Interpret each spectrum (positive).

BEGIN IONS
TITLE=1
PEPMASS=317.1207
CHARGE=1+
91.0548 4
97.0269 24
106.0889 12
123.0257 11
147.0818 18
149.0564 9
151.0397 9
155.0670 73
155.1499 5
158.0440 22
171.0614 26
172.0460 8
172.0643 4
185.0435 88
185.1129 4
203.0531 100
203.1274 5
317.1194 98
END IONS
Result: Ion C12H22NaO8+, likely [M+Na]+ of C12H22O8; structure open. (p = 0.93). Elutes at 1.0 min.
Fragment ions: m/z 91.0548 C7H7+; m/z 97.0269 C3H6NaO2+; m/z 149.0564 C7H10NaO2+ (C5H12O6 lost); m/z 151.0397 C8H7O3+ (C4H15NaO5 lost); m/z 155.0670 C6H12NaO3+ (C6H10O5 lost); m/z 171.0614 C6H12NaO4+ (C6H10O4 lost); m/z 185.1129 C8H18NaO3+ (C4H4O5 lost); m/z 203.1274 C10H19O4+ (C2H3NaO4 lost); m/z 317.1194 C12H22NaO8+ (precursor)

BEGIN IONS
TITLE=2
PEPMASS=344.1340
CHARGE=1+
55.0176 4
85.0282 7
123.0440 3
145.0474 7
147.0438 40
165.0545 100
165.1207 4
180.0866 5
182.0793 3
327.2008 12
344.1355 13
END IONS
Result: Ion C15H22NO8+, likely [M+NH4]+ of C15H18O8; structure open. (p = 0.96). Elutes at 1.0 min.
Fragment ions: m/z 85.0282 C4H5O2+; m/z 147.0438 C9H7O2+ (C6H15NO6 lost); m/z 165.0545 C9H9O3+ (C6H13NO5 lost); m/z 180.0866 C6H14NO5+ (C9H8O3 lost); m/z 344.1355 C15H22NO8+ (precursor)
Structure candidates for C15H18O8 [M+NH4]+, most likely first: O=C(O)C=Cc1ccc(OC2OC(CO)C(O)C(O)C2O)cc1 (0.30); Coumaroyl Hexoside, O=C(C=Cc1ccc(O)cc1)OC1OC(CO)C(O)C(O)C1O (0.08); O=C(O)C=Cc1ccccc1OC1OC(CO)C(O)C(O)C1O (0.05); something else (0.57)

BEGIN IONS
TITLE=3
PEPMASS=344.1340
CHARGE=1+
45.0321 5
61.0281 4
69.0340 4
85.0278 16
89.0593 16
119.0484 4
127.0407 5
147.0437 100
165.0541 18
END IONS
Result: Ion C15H22NO8+, likely [M+NH4]+ of C15H18O8; structure open. (p = 0.94). Elutes at 1.0 min.
Fragment ions: m/z 61.0281 C2H5O2+; m/z 85.0278 C4H5O2+; m/z 89.0593 C4H9O2+; m/z 119.0484 C8H7O+; m/z 147.0437 C9H7O2+ (C6H15NO6 lost); m/z 165.0541 C9H9O3+ (C6H13NO5 lost)
Structure candidates for C15H18O8 [M+NH4]+, most likely first: Coumaroyl Hexoside, O=C(C=Cc1ccc(O)cc1)OC1OC(CO)C(O)C(O)C1O (0.05); O=C(O)C=Cc1ccccc1OC1OC(CO)C(O)C(O)C1O (0.04); O=C(C=Cc1ccccc1O)OC1OC(CO)C(O)C(O)C1O (0.04); something else (0.87)

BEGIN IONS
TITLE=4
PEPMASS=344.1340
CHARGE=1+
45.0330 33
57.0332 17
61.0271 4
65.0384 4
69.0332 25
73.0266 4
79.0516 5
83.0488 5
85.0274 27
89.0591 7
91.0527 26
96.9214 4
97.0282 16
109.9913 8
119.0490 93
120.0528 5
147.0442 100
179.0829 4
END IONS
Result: Ion C15H22NO8+, likely [M+NH4]+ of C15H18O8; structure open. Likely class: Organooxygen compounds. (p = 0.95). Elutes at 1.0 min.
Fragment ions: m/z 45.0330 C2H5O+; m/z 57.0332 C3H5O+; m/z 69.0332 C4H5O+; m/z 83.0488 C5H7O+; m/z 85.0274 C4H5O2+; m/z 89.0591 C4H9O2+; m/z 97.0282 C5H5O2+; m/z 119.0490 C8H7O+; m/z 147.0442 C9H7O2+ (C6H15NO6 lost)

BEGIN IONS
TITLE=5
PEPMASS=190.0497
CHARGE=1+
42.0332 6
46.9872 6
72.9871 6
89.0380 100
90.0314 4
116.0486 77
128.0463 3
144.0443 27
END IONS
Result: C10H7NO3, seen as [M+H]+. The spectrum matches Kynurenic acid, c1cccc2[nH]c(C(=O)O)cc(=O)c12 (MSI level 2). Elutes at 1.1 min.
Fragment ions: m/z 89.0380 C7H5+ (C3H3NO3 lost); m/z 116.0486 C8H6N+ (C2H2O3 lost); m/z 144.0443 C9H6NO+ (CH2O2 lost)

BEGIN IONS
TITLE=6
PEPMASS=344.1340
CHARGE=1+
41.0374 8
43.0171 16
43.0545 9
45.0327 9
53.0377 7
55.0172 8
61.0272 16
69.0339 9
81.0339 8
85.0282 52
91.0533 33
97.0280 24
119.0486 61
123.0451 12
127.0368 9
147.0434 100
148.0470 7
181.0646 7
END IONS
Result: Ion C15H22NO8+, likely [M+NH4]+ of C15H18O8; structure open. Likely class: Organooxygen compounds. (p = 0.95). Elutes at 1.1 min.
Fragment ions: m/z 41.0374 C3H5+; m/z 43.0171 C2H3O+; m/z 43.0545 C3H7+; m/z 45.0327 C2H5O+; m/z 53.0377 C4H5+; m/z 55.0172 C3H3O+; m/z 61.0272 C2H5O2+; m/z 69.0339 C4H5O+; m/z 81.0339 C5H5O+; m/z 85.0282 C4H5O2+; m/z 91.0533 C7H7+; m/z 97.0280 C5H5O2+; m/z 119.0486 C8H7O+; m/z 147.0434 C9H7O2+ (C6H15NO6 lost); m/z 181.0646 C13H9O+ (C2H13NO7 lost)

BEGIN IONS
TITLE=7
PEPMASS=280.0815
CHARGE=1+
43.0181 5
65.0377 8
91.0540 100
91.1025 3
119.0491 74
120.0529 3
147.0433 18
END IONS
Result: The ion is C13H14NO6+. (p = 0.99). Elutes at 1.2 min.
Fragment ions: m/z 43.0181 C2H3O+; m/z 65.0377 C5H5+; m/z 91.0540 C7H7+ (C6H7NO6 lost); m/z 119.0491 C8H7O+ (C5H7NO5 lost); m/z 147.0433 C9H7O2+ (C4H7NO4 lost)

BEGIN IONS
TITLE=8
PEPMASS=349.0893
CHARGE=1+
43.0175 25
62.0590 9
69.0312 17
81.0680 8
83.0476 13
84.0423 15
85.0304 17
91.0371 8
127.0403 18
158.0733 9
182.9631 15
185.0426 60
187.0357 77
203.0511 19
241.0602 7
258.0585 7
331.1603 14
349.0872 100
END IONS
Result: Ion C15H18NaO8+, likely [M+Na]+ of C15H18O8; structure open. (p = 0.90). Elutes at 1.3 min.
Fragment ions: m/z 43.0175 C2H3O+; m/z 69.0312 C2H6NaO+; m/z 83.0476 C3H8NaO+; m/z 158.0733 C11H10O+•; m/z 187.0357 C9H8NaO3+ (C6H10O5 lost); m/z 203.0511 C6H12NaO6+ (C9H6O2 lost); m/z 349.0872 C15H18NaO8+ (precursor)
Structure candidates for C15H18O8 [M+Na]+, most likely first: O=C(O)C=Cc1ccccc1OC1OC(CO)C(O)C(O)C1O (0.26); Coumaroyl Hexoside, O=C(C=Cc1ccc(O)cc1)OC1OC(CO)C(O)C(O)C1O (0.04); O=CC=Cc1ccc(O)c(OC2OC(CO)C(O)C(O)C2O)c1 (0.03); something else (0.67)

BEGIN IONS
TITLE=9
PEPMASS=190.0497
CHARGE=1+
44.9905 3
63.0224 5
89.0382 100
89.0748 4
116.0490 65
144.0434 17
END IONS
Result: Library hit: Kynurenic acid; C10H7NO3; [M+H]+; O=C(O)c1cc(=O)c2ccccc2[nH]1. Class: Organoheterocyclic compounds > Quinolines and derivatives. Elutes at 1.3 min.
Fragment ions: m/z 63.0224 C5H3+ (C5H5NO3 lost); m/z 89.0382 C7H5+ (C3H3NO3 lost); m/z 116.0490 C8H6N+ (C2H2O3 lost); m/z 144.0434 C9H6NO+ (CH2O2 lost)

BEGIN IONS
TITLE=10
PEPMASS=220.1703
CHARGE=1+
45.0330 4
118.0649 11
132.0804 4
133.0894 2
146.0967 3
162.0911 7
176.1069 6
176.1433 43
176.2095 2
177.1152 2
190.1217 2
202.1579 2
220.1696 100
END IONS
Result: Ion C14H22NO+, likely [M+H]+ of C14H21NO; structure open. (p = 0.98). Elutes at 1.3 min.
Fragment ions: m/z 45.0330 C2H5O+ (C12H17N lost); m/z 118.0649 C8H8N+ (C6H14O lost); m/z 132.0804 C9H10N+ (C5H12O lost); m/z 146.0967 C10H12N+ (C4H10O lost); m/z 162.0911 C10H12NO+ (C4H10 lost); m/z 176.1069 C11H14NO+ (C3H8 lost); m/z 176.1433 C12H18N+ (C2H4O lost); m/z 190.1217 C12H16NO+ (C2H6 lost); m/z 220.1696 C14H22NO+ (precursor)
Structure candidates for C14H21NO [M+H]+, most likely first: 4-(4-butylphenyl)morpholine, CCCCc1ccc(N2CCOCC2)cc1 (0.14); 4-[4-(2-methylpropyl)phenyl]morpholine, CC(C)Cc1ccc(N2CCOCC2)cc1 (0.05); 4-[3-(2-methylpropyl)phenyl]morpholine, CC(C)Cc1cccc(N2CCOCC2)c1 (0.04); something else (0.77)

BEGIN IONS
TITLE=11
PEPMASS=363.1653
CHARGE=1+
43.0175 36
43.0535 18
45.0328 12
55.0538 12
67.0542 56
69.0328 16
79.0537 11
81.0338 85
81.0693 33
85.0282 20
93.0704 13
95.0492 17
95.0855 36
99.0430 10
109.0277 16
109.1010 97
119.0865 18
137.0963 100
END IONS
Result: Ion C16H27O9+, likely [M+H]+ of C16H26O9; structure open. (p = 0.95). Elutes at 1.4 min.
Fragment ions: m/z 43.0175 C2H3O+; m/z 43.0535 C3H7+; m/z 45.0328 C2H5O+; m/z 55.0538 C4H7+; m/z 67.0542 C5H7+; m/z 69.0328 C4H5O+; m/z 79.0537 C6H7+; m/z 81.0338 C5H5O+; m/z 81.0693 C6H9+; m/z 85.0282 C4H5O2+; m/z 93.0704 C7H9+; m/z 95.0492 C6H7O+; m/z 95.0855 C7H11+; m/z 99.0430 C5H7O2+; m/z 109.0277 C6H5O2+; m/z 109.1010 C8H13+; m/z 137.0963 C9H13O+

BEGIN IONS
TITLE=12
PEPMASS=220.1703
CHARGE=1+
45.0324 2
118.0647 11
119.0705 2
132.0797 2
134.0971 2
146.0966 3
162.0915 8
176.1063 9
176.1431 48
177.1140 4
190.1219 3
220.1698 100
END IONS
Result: Ion C14H22NO+, likely [M+H]+ of C14H21NO; structure open. (p = 0.97). Elutes at 1.4 min.
Fragment ions: m/z 45.0324 C2H5O+ (C12H17N lost); m/z 118.0647 C8H8N+ (C6H14O lost); m/z 132.0797 C9H10N+ (C5H12O lost); m/z 146.0966 C10H12N+ (C4H10O lost); m/z 162.0915 C10H12NO+ (C4H10 lost); m/z 176.1063 C11H14NO+ (C3H8 lost); m/z 176.1431 C12H18N+ (C2H4O lost); m/z 190.1219 C12H16NO+ (C2H6 lost); m/z 220.1698 C14H22NO+ (precursor)
Structure candidates for C14H21NO [M+H]+, most likely first: 4-(4-butylphenyl)morpholine, CCCCc1ccc(N2CCOCC2)cc1 (0.14); 4-[4-(2-methylpropyl)phenyl]morpholine, CC(C)Cc1ccc(N2CCOCC2)cc1 (0.05); 4-[3-(2-methylpropyl)phenyl]morpholine, CC(C)Cc1cccc(N2CCOCC2)c1 (0.04); something else (0.77)

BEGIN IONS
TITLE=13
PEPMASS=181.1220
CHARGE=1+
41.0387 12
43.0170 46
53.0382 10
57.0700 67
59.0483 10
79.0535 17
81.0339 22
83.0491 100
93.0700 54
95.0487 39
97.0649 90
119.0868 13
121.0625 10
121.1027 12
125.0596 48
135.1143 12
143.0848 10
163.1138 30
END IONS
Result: The ion is C11H17O2+. (p = 0.99). Elutes at 1.4 min.
Fragment ions: m/z 41.0387 C3H5+ (C8H12O2 lost); m/z 43.0170 C2H3O+ (C9H14O lost); m/z 53.0382 C4H5+ (C7H12O2 lost); m/z 57.0700 C4H9+ (C7H8O2 lost); m/z 59.0483 C3H7O+ (C8H10O lost); m/z 79.0535 C6H7+ (C5H10O2 lost); m/z 81.0339 C5H5O+ (C6H12O lost); m/z 83.0491 C5H7O+ (C6H10O lost); m/z 93.0700 C7H9+ (C4H8O2 lost); m/z 95.0487 C6H7O+ (C5H10O lost); m/z 97.0649 C6H9O+ (C5H8O lost); m/z 125.0596 C7H9O2+ (C4H8 lost)

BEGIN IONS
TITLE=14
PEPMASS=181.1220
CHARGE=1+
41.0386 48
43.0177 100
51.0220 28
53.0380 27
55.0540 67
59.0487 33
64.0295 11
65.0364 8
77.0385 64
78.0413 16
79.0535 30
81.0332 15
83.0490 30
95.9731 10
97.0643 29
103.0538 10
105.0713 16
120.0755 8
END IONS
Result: Ion C11H17O2+, likely [M+H]+ of C11H16O2; structure open. (p = 0.91). Elutes at 1.4 min.
Fragment ions: m/z 41.0386 C3H5+ (C8H12O2 lost); m/z 43.0177 C2H3O+ (C9H14O lost); m/z 51.0220 C4H3+ (C7H14O2 lost); m/z 53.0380 C4H5+ (C7H12O2 lost); m/z 55.0540 C4H7+ (C7H10O2 lost); m/z 59.0487 C3H7O+ (C8H10O lost); m/z 64.0295 C5H4+•; m/z 77.0385 C6H5+ (C5H12O2 lost); m/z 79.0535 C6H7+ (C5H10O2 lost); m/z 81.0332 C5H5O+ (C6H12O lost); m/z 83.0490 C5H7O+ (C6H10O lost); m/z 97.0643 C6H9O+ (C5H8O lost); m/z 103.0538 C8H7+ (C3H10O2 lost)

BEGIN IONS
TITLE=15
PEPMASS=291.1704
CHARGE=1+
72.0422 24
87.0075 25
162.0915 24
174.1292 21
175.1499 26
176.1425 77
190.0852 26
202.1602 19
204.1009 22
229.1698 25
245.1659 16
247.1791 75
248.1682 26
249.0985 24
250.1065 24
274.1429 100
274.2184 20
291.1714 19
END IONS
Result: Ion C16H23N2O3+, likely [M+H]+ of C16H22N2O3; structure open. (p = 0.90). Elutes at 1.5 min.
Fragment ions: m/z 87.0075 C3H3O3+; m/z 162.0915 C10H12NO+ (C6H11NO2 lost); m/z 176.1425 C12H18N+ (C4H5NO3 lost); m/z 190.0852 C11H12NO2+ (C5H11NO lost); m/z 204.1009 C12H14NO2+ (C4H9NO lost); m/z 229.1698 C15H21N2+ (CH2O3 lost); m/z 245.1659 C15H21N2O+ (CH2O2 lost); m/z 247.1791 C15H23N2O+ (CO2 lost); m/z 274.1429 C16H20NO3+ (NH3 lost); m/z 291.1714 C16H23N2O3+ (precursor)

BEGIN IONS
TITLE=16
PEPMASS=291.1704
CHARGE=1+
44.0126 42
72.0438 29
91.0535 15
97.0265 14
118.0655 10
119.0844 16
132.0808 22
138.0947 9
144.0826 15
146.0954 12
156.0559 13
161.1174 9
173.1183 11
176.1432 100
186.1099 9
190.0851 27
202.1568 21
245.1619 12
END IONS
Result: Ion C16H23N2O3+, likely [M+H]+ of C16H22N2O3; structure open. (p = 0.83). Elutes at 1.5 min.
Fragment ions: m/z 44.0126 CH2NO+; m/z 72.0438 C3H6NO+; m/z 91.0535 C7H7+; m/z 118.0655 C8H8N+ (C8H15NO3 lost); m/z 119.0844 C9H11+ (C7H12N2O3 lost); m/z 132.0808 C9H10N+ (C7H13NO3 lost); m/z 146.0954 C10H12N+ (C6H11NO3 lost); m/z 156.0559 C11H8O+•; m/z 161.1174 C8H17O3+ (C8H6N2 lost); m/z 173.1183 C12H15N+•; m/z 176.1432 C12H18N+ (C4H5NO3 lost); m/z 190.0851 C11H12NO2+ (C5H11NO lost)
Structure candidates for C16H22N2O3 [M+H]+, most likely first: CC(C)(C)OC(=O)CN1C(=O)C(N)CCc2ccccc21 (0.21); something else (0.79)

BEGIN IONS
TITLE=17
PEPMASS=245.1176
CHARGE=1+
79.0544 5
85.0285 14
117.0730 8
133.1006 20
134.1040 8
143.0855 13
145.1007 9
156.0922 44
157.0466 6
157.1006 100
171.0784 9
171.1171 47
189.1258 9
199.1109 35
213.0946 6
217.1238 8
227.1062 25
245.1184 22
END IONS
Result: The ion is C15H17O3+. (p = 1.00). Elutes at 1.5 min.
Fragment ions: m/z 79.0544 C6H7+ (C9H10O3 lost); m/z 85.0285 C4H5O2+ (C11H12O lost); m/z 133.1006 C10H13+ (C5H4O3 lost); m/z 143.0855 C11H11+ (C4H6O3 lost); m/z 145.1007 C11H13+ (C4H4O3 lost); m/z 156.0922 C12H12+•; m/z 157.1006 C12H13+ (C3H4O3 lost); m/z 171.1171 C13H15+ (C2H2O3 lost); m/z 189.1258 C13H17O+ (C2O2 lost); m/z 199.1109 C14H15O+ (CH2O2 lost); m/z 227.1062 C15H15O2+ (H2O lost); m/z 245.1184 C15H17O3+ (precursor)

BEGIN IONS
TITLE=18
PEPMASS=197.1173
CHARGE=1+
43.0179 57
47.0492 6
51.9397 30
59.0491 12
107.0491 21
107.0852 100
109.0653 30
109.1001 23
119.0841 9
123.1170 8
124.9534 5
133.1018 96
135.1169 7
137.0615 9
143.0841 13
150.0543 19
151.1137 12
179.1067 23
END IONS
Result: The ion is C11H17O3+. (p = 1.00). Elutes at 1.6 min.
Fragment ions: m/z 43.0179 C2H3O+ (C9H14O2 lost); m/z 47.0492 C2H7O+ (C9H10O2 lost); m/z 59.0491 C3H7O+ (C8H10O2 lost); m/z 107.0491 C7H7O+ (C4H10O2 lost); m/z 107.0852 C8H11+ (C3H6O3 lost); m/z 109.0653 C7H9O+ (C4H8O2 lost); m/z 109.1001 C8H13+ (C3H4O3 lost); m/z 119.0841 C9H11+ (C2H6O3 lost); m/z 123.1170 C9H15+ (C2H2O3 lost); m/z 133.1018 C10H13+ (CH2O2 + H2O lost); m/z 135.1169 C10H15+ (CH2O3 lost); m/z 143.0841 C11H11+ (3 H2O lost); m/z 179.1067 C11H15O2+ (H2O lost)

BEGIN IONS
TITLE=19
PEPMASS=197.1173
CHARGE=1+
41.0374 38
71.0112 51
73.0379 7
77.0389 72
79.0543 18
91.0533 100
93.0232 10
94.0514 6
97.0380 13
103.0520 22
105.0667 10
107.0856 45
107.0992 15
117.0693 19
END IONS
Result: Ion C11H17O3+, likely [M+H]+ of C11H16O3; structure open. (p = 0.90). Elutes at 1.6 min.
Fragment ions: m/z 41.0374 C3H5+ (C8H12O3 lost); m/z 77.0389 C6H5+ (C5H12O3 lost); m/z 79.0543 C6H7+ (C5H10O3 lost); m/z 91.0533 C7H7+ (C4H10O3 lost); m/z 107.0856 C8H11+ (C3H6O3 lost); m/z 117.0693 C9H9+ (C2H8O3 lost)

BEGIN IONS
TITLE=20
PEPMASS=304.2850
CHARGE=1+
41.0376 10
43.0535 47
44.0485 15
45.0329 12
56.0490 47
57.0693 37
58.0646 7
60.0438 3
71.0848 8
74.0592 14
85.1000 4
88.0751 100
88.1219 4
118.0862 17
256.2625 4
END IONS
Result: The ion is C17H38NO3+. Likely class: Organonitrogen compounds. (p = 0.98). Elutes at 1.7 min.
Fragment ions: m/z 41.0376 C3H5+; m/z 43.0535 C3H7+; m/z 44.0485 C2H6N+; m/z 45.0329 C2H5O+; m/z 56.0490 C3H6N+; m/z 57.0693 C4H9+; m/z 58.0646 C3H8N+; m/z 71.0848 C5H11+; m/z 74.0592 C3H8NO+; m/z 88.0751 C4H10NO+; m/z 118.0862 C5H12NO2+ (C12H26O lost); m/z 256.2625 C16H34NO+ (CH4O2 lost)
Structure candidates, most likely first: dodecyl-bis(2-hydroxyethyl)-(hydroxymethyl)azanium, CCCCCCCCCCCC[N+](CO)(CCO)CCO as [M]+ (0.18); N,N-bis(2-hydroxyethyl)tridecan-1-amine oxide, CCCCCCCCCCCCC[N+]([O-])(CCO)CCO as [M+H]+ (0.05); CCCCCCCCCCCCO[N+](C)(CCO)CCO as [M]+ (in silico) (0.04); something else (0.73)

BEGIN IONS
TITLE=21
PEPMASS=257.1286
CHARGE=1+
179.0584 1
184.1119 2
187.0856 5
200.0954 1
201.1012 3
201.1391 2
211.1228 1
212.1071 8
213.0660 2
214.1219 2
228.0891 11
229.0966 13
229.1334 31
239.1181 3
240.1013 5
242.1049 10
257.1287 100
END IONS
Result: The ion is C15H17N2O2+. (p = 1.00). Elutes at 1.7 min.
Fragment ions: m/z 184.1119 C13H14N+ (C2H3NO2 lost); m/z 187.0856 C11H11N2O+ (C4H6O lost); m/z 201.1012 C12H13N2O+ (C3H4O lost); m/z 201.1391 C13H17N2+ (C2O2 lost); m/z 211.1228 C14H15N2+ (CH2O2 lost); m/z 212.1071 C14H14NO+ (CH3NO lost); m/z 213.0660 C12H9N2O2+ (C3H8 lost); m/z 214.1219 C14H16NO+ (HNCO lost); m/z 228.0891 C13H12N2O2+•; m/z 229.0966 C13H13N2O2+ (C2H4 lost); m/z 229.1334 C14H17N2O+ (CO lost); m/z 239.1181 C15H15N2O+ (H2O lost); m/z 240.1013 C15H14NO2+ (NH3 lost); m/z 242.1049 C14H14N2O2+•; m/z 257.1287 C15H17N2O2+ (precursor)

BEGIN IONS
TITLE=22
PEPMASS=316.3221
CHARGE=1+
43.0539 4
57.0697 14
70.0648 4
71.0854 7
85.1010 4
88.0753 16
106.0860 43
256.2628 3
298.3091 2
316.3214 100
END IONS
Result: The ion is C19H42NO2+. (p = 1.00). Elutes at 1.7 min.
Fragment ions: m/z 43.0539 C3H7+; m/z 57.0697 C4H9+; m/z 71.0854 C5H11+; m/z 85.1010 C6H13+; m/z 256.2628 C16H34NO+ (C3H8O lost); m/z 298.3091 C19H40NO+ (H2O lost); m/z 316.3214 C19H42NO2+ (precursor)

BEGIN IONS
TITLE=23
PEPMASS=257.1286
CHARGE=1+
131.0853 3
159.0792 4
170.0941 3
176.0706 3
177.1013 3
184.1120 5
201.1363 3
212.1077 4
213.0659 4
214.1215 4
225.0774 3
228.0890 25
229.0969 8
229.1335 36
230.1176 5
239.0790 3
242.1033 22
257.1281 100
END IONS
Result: The ion is C15H17N2O2+. (p = 1.00). Elutes at 1.7 min.
Fragment ions: m/z 131.0853 C10H11+ (C5H6N2O2 lost); m/z 159.0792 C11H11O+ (C4H6N2O lost); m/z 176.0706 C10H10NO2+ (C5H7N lost); m/z 177.1013 C10H13N2O+ (C5H4O lost); m/z 184.1120 C13H14N+ (C2H3NO2 lost); m/z 212.1077 C14H14NO+ (CH3NO lost); m/z 213.0659 C12H9N2O2+ (C3H8 lost); m/z 214.1215 C14H16NO+ (HNCO lost); m/z 228.0890 C13H12N2O2+•; m/z 229.0969 C13H13N2O2+ (C2H4 lost); m/z 229.1335 C14H17N2O+ (CO lost); m/z 230.1176 C14H16NO2+ (HCN lost); m/z 242.1033 C14H14N2O2+•; m/z 257.1281 C15H17N2O2+ (precursor)

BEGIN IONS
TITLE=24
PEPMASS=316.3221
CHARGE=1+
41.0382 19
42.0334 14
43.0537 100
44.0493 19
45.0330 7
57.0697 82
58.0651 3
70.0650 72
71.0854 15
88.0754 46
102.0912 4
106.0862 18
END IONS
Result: Ion C19H42NO2+, likely [M+H]+ of C19H41NO2; structure open. Likely class: Organonitrogen compounds. (p = 0.94). Elutes at 1.8 min.
Fragment ions: m/z 41.0382 C3H5+; m/z 42.0334 C2H4N+; m/z 43.0537 C3H7+; m/z 44.0493 C2H6N+; m/z 45.0330 C2H5O+; m/z 57.0697 C4H9+; m/z 70.0650 C4H8N+; m/z 71.0854 C5H11+; m/z 88.0754 C4H10NO+; m/z 106.0862 C4H12NO2+
Structure candidates for C19H41NO2 [M+H]+, most likely first: 2-[2-hydroxyethyl(pentadecyl)amino]ethanol, CCCCCCCCCCCCCCCN(CCO)CCO (0.44); 2-[2-hydroxyethyl(13-methyltetradecyl)amino]ethanol, CC(C)CCCCCCCCCCCCN(CCO)CCO (0.04); something else (0.52)

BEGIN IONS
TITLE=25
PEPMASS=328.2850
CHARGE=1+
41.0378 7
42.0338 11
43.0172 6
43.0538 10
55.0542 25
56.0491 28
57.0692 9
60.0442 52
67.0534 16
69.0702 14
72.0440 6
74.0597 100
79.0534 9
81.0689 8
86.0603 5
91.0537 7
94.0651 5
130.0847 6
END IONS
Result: Ion C19H38NO3+, likely [M+H]+ of C19H37NO3; structure open. (p = 0.96). Elutes at 1.8 min.
Fragment ions: m/z 41.0378 C3H5+; m/z 42.0338 C2H4N+; m/z 43.0172 C2H3O+; m/z 43.0538 C3H7+; m/z 55.0542 C4H7+; m/z 56.0491 C3H6N+; m/z 57.0692 C4H9+; m/z 60.0442 C2H6NO+; m/z 67.0534 C5H7+; m/z 69.0702 C5H9+; m/z 72.0440 C3H6NO+; m/z 74.0597 C3H8NO+; m/z 79.0534 C6H7+; m/z 81.0689 C6H9+; m/z 86.0603 C4H8NO+; m/z 91.0537 C7H7+; m/z 94.0651 C6H8N+; m/z 130.0847 C6H12NO2+ (C13H26O lost)

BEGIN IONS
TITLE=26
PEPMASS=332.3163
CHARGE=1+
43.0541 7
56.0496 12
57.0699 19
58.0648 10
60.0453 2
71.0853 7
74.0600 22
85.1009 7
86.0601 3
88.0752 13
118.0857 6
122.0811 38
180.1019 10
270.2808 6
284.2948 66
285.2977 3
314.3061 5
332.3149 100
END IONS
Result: The ion is C19H42NO3+. Likely class: Organonitrogen compounds. (p = 0.97). Elutes at 1.8 min.
Fragment ions: m/z 43.0541 C3H7+; m/z 56.0496 C3H6N+; m/z 57.0699 C4H9+; m/z 58.0648 C3H8N+; m/z 71.0853 C5H11+; m/z 74.0600 C3H8NO+; m/z 85.1009 C6H13+; m/z 86.0601 C4H8NO+; m/z 88.0752 C4H10NO+; m/z 118.0857 C5H12NO2+; m/z 122.0811 C4H12NO3+; m/z 284.2948 C18H38NO+ (CH4O2 lost); m/z 314.3061 C19H40NO2+ (H2O lost); m/z 332.3149 C19H42NO3+ (precursor)
Structure candidates for C19H42NO3 [M]+, most likely first: CCCCCCCCCCCCCCC[N+](O)(CCO)CCO (in silico) (0.14); something else (0.86)

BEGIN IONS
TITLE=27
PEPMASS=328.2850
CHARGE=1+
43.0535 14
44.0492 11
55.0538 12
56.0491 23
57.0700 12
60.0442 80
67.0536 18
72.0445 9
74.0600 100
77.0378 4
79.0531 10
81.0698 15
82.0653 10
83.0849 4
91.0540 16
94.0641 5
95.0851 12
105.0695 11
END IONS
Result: Ion C19H38NO3+, likely [M+H]+ of C19H37NO3; structure open. (p = 0.97). Elutes at 1.8 min.
Fragment ions: m/z 43.0535 C3H7+; m/z 44.0492 C2H6N+; m/z 55.0538 C4H7+; m/z 56.0491 C3H6N+; m/z 57.0700 C4H9+; m/z 60.0442 C2H6NO+; m/z 67.0536 C5H7+; m/z 72.0445 C3H6NO+; m/z 74.0600 C3H8NO+; m/z 79.0531 C6H7+; m/z 81.0698 C6H9+; m/z 82.0653 C5H8N+; m/z 83.0849 C6H11+; m/z 91.0540 C7H7+; m/z 94.0641 C6H8N+; m/z 95.0851 C7H11+; m/z 105.0695 C8H9+

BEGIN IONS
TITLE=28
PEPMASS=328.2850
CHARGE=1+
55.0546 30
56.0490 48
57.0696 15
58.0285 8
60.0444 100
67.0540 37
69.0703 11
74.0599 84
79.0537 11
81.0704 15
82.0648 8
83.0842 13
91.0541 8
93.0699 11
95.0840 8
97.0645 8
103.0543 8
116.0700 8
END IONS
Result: Ion C19H38NO3+, likely [M+H]+ of C19H37NO3; structure open. (p = 0.94). Elutes at 1.8 min.
Fragment ions: m/z 55.0546 C4H7+; m/z 56.0490 C3H6N+; m/z 57.0696 C4H9+; m/z 58.0285 C2H4NO+; m/z 60.0444 C2H6NO+; m/z 67.0540 C5H7+; m/z 69.0703 C5H9+; m/z 74.0599 C3H8NO+; m/z 79.0537 C6H7+; m/z 81.0704 C6H9+; m/z 82.0648 C5H8N+; m/z 83.0842 C6H11+; m/z 91.0541 C7H7+; m/z 93.0699 C7H9+; m/z 97.0645 C6H9O+; m/z 103.0543 C8H7+; m/z 116.0700 C5H10NO2+

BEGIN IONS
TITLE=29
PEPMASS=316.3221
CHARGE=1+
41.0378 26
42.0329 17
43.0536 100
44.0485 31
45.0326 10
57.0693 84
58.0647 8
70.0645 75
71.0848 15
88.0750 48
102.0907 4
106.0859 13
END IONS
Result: Ion C19H42NO2+, likely [M+H]+ of C19H41NO2; structure open. (p = 0.94). Elutes at 1.9 min.
Fragment ions: m/z 41.0378 C3H5+; m/z 42.0329 C2H4N+; m/z 43.0536 C3H7+; m/z 44.0485 C2H6N+; m/z 45.0326 C2H5O+; m/z 57.0693 C4H9+; m/z 58.0647 C3H8N+; m/z 70.0645 C4H8N+; m/z 71.0848 C5H11+; m/z 88.0750 C4H10NO+; m/z 102.0907 C5H12NO+; m/z 106.0859 C4H12NO2+
Structure candidates for C19H41NO2 [M+H]+, most likely first: 2-[2-hydroxyethyl(pentadecyl)amino]ethanol, CCCCCCCCCCCCCCCN(CCO)CCO (0.44); 2-[2-hydroxyethyl(13-methyltetradecyl)amino]ethanol, CC(C)CCCCCCCCCCCCN(CCO)CCO (0.04); something else (0.52)

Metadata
Species: Thapsia garganica
Preparation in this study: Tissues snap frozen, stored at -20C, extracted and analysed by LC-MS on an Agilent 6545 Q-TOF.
Dataset: Thapsia Chemical Defense
Keywords: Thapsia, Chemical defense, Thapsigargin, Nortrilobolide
